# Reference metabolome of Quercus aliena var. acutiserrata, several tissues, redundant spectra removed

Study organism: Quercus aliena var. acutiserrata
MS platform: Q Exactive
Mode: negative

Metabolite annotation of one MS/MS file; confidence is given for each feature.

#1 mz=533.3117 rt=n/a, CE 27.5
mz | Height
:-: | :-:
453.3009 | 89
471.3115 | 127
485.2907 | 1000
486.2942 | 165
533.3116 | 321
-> The ion is C30H45O8-.

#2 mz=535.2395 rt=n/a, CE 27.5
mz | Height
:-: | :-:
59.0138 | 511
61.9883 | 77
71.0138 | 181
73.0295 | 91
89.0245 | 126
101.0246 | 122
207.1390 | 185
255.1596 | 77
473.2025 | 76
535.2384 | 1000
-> The ion is C24H39O13-.

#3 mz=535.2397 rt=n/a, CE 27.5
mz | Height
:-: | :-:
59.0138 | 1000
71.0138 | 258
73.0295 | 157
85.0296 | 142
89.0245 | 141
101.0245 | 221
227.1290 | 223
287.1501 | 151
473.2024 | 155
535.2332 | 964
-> Unassigned.

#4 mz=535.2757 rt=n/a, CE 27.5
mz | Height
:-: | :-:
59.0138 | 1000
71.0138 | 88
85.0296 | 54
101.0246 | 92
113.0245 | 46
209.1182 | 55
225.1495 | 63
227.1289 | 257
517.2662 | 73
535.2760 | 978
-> The ion is C25H43O12-.

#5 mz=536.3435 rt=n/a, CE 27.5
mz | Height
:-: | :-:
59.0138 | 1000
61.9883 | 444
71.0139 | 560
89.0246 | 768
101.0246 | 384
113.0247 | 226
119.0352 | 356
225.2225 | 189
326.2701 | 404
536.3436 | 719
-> The ion is C26H50NO10-.
